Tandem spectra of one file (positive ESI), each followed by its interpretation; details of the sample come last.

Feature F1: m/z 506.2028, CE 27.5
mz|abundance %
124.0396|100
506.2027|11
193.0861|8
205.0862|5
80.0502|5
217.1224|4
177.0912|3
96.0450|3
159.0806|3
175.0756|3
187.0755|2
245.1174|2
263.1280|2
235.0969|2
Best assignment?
Composition C25H32NO10+; not identified further. Estimated probability 0.95.
Peaks:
80.0502 = C5H6N+
124.0396 = C6H6NO2+
193.0861 = C11H13O3+
205.0862 = C12H13O3+
506.2027 = precursor

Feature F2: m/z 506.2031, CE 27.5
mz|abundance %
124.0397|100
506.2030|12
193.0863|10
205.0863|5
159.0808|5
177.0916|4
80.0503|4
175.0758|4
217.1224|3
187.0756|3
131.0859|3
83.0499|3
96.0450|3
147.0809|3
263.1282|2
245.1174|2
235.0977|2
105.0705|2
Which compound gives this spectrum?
Composition C25H32NO10+; not identified further. Estimated probability 0.95.
Peaks:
80.0503 = C5H6N+
124.0397 = C6H6NO2+
159.0808 = C11H11O+
177.0916 = C11H13O2+
193.0863 = C11H13O3+
205.0863 = C12H13O3+
506.2030 = precursor

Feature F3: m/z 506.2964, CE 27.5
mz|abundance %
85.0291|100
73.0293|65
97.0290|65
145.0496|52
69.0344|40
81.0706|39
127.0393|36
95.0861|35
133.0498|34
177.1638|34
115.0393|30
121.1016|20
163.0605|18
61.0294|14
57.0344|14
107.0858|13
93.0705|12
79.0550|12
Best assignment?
Likely formula C24H40O10 ([M+NH4]+, ion C24H44NO10+). Estimated probability 0.98.
Peaks:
57.0344 = C3H5O+
61.0294 = C2H5O2+
69.0344 = C4H5O+
73.0293 = C3H5O2+
79.0550 = C6H7+
81.0706 = C6H9+
85.0291 = C4H5O2+
93.0705 = C7H9+
95.0861 = C7H11+
97.0290 = C5H5O2+
107.0858 = C8H11+
115.0393 = C5H7O3+
121.1016 = C9H13+
127.0393 = C6H7O3+
133.0498 = C5H9O4+
145.0496 = C6H9O4+
163.0605 = C6H11O5+
177.1638 = C13H21+

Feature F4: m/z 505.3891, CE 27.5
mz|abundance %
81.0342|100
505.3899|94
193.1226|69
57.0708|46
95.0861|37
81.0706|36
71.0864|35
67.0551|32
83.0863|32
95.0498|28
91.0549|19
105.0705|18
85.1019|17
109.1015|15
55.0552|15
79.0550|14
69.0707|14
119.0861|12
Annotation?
Composition C31H53O5+; not identified further. Estimated probability 0.97.
Peaks:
55.0552 = C4H7+
57.0708 = C4H9+
67.0551 = C5H7+
69.0707 = C5H9+
71.0864 = C5H11+
79.0550 = C6H7+
81.0342 = C5H5O+
81.0706 = C6H9+
83.0863 = C6H11+
85.1019 = C6H13+
91.0549 = C7H7+
95.0498 = C6H7O+
95.0861 = C7H11+
105.0705 = C8H9+
109.1015 = C8H13+
119.0861 = C9H11+
193.1226 = C12H17O2+
505.3899 = precursor

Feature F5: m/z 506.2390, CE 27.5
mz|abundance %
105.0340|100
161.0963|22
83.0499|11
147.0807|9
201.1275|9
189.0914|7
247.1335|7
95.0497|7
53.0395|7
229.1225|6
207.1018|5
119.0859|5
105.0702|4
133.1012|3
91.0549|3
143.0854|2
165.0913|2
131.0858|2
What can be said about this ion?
Likely formula C26H32O9 ([M+NH4]+, ion C26H36NO9+). Estimated probability 0.99.
Peaks:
53.0395 = C4H5+
83.0499 = C5H7O+
95.0497 = C6H7O+
105.0340 = C7H5O+
119.0859 = C9H11+
147.0807 = C10H11O+
161.0963 = C11H13O+
189.0914 = C12H13O2+
201.1275 = C14H17O+
207.1018 = C12H15O3+
229.1225 = C15H17O2+
247.1335 = C15H19O3+

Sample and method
Organism listed for the study: Euonymus alatus
Mass spectrometer: Q Exactive
Project: Reference metabolome of Euonymus alatus, several tissues, redundant spectra removed
